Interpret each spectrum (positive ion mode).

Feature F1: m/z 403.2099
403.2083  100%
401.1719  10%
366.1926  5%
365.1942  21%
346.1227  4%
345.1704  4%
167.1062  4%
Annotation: Unknown. tR 5.4 min.

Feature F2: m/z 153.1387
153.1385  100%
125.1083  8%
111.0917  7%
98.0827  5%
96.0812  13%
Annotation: Ion formula C9H17N2+; adduct and structure open. Likely class: Azepanes. tR 10.7 min.
Assigned peaks: 96.0812 = C6H10N+ loss of C3H7N; 111.0917 = C6H11N2+ loss of C3H6; 153.1385 = precursor

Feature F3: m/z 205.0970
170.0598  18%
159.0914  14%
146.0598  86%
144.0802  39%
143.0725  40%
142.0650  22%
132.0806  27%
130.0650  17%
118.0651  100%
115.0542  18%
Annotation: Tryptophan, C11H12N2O2, [M+H]+, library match (level 2). SMILES NC(Cc1c[nH]c2ccccc12)C(=O)O. (Organoheterocyclic compounds / Indoles and derivatives). tR 3.3 min.
Assigned peaks: 115.0542 = C9H7+ loss of C2H6N2O2; 118.0651 = C8H8N+ from *c1c[nH]c2ccccc12; 130.0650 = C9H8N+ indolylmethyl (quinolinium); 132.0806 = C9H10N+ from *Cc1c[nH]c2ccccc12; 142.0650 = C10H8N+ loss of CH5NO2; 143.0725 = C10H9N+•; 144.0802 = C10H10N+ loss of CH3NO2; 146.0598 = C9H8NO+ loss of C2H5NO; 159.0914 = C10H11N2+ tryptophan immonium; 170.0598 = C11H8NO+ loss of H2O + NH3

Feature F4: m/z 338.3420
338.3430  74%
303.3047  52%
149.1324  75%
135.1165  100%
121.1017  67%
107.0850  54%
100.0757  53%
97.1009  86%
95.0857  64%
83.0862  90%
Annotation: Ion formula C22H44NO+; adduct and structure open. Likely class: Fatty Acyls. tR 9.5 min.
Assigned peaks: 83.0862 = C6H11+; 95.0857 = C7H11+; 97.1009 = C7H13+; 100.0757 = C5H10NO+; 107.0850 = C8H11+; 121.1017 = C9H13+; 135.1165 = C10H15+; 149.1324 = C11H17+; 303.3047 = C22H39+ loss of H2O + NH3; 338.3430 = precursor

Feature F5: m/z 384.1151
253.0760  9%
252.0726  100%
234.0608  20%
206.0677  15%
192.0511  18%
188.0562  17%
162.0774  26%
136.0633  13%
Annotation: C14H17N5O8, seen as [M+H]+. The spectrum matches S-N6-succinyladenosine, O=C(O)CC(Nc1ncnc2c1ncn2C1OC(CO)C(O)C1O)C(=O)O (MSI level 2). Compound class: Nucleosides, nucleotides, and analogues / Purine nucleosides. tR 3.2 min.
Assigned peaks: 136.0633 = C7H8N2O+•; 162.0774 = C7H8N5+; 206.0677 = C8H8N5O2+; 234.0608 = C8H12NO7+; 252.0726 = C9H10N5O4+ from *n1cnc2c(NC(CC(=O)O)C(=O)O)ncnc21

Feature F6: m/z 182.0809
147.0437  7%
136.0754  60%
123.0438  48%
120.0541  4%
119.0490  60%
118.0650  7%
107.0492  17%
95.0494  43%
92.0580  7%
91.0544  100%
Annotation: Putatively Tyrosine (C9H11NO3, [M+H]+): NC(Cc1ccc(O)cc1)C(=O)O No standard was run, so an isomer is possible. tR 1.0 min.
Assigned peaks: 91.0544 = C7H7+ benzyl/tropylium; 95.0494 = C6H7O+ from *c1ccc(O)cc1; 107.0492 = C7H7O+ hydroxybenzyl; 118.0650 = C8H8N+ loss of CH2O2 + H2O; 119.0490 = C8H7O+ loss of CH5NO2; 123.0438 = C7H7O2+ loss of C2H5NO; 136.0754 = C8H10NO+ tyrosine immonium; 147.0437 = C9H7O2+ loss of H2O + NH3

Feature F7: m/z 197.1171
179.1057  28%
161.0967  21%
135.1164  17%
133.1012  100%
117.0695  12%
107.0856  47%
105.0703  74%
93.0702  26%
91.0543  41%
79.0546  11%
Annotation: C11H16O3, seen as [M+H]+. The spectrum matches Loliolide, CC1(C)CC(O)CC2(C)OC(=O)C=C12 (MSI level 2). Isomers are not excluded. Compound class: Organoheterocyclic compounds > Benzofurans. tR 4.5 min.
Assigned peaks: 79.0546 = C6H7+; 91.0543 = C7H7+; 93.0702 = C7H9+; 105.0703 = C8H9+ loss of C3H8O3; 107.0856 = C8H11+ loss of C3H6O3; 117.0695 = C9H9+ loss of C2H8O3; 133.1012 = C10H13+ loss of CH2O2 + H2O; 135.1164 = C10H15+ loss of CH2O3; 161.0967 = C11H13O+ loss of 2 H2O; 179.1057 = C11H15O2+ loss of H2O

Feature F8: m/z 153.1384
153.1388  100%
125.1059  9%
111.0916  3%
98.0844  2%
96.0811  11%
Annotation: Ion formula C9H17N2+; adduct and structure open. tR 11.3 min.
Assigned peaks: 96.0811 = C6H10N+ loss of C3H7N; 111.0916 = C6H11N2+ loss of C3H6; 153.1388 = precursor

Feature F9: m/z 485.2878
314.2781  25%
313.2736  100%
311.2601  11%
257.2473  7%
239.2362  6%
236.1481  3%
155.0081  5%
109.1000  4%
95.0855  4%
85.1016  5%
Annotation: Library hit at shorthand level: LPG 16:0 | C22H45O9P | [M+H]+. The spectrum gives chain length, not branching or attachment site. tR 7.3 min.
Assigned peaks: 239.2362 = C16H31O+; 257.2473 = C16H33O2+; 313.2736 = C19H37O3+

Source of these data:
Organisms in the study include: Ulva, Gracilaria, Asparagopsis, Halymenia
Instrument: maXis
Preparation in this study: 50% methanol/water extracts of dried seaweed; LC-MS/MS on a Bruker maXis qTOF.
This injection: extract: 50% methanol/water; material: seaweed thallus
Dataset: Macroalgae samples from Kona, HI
Accession: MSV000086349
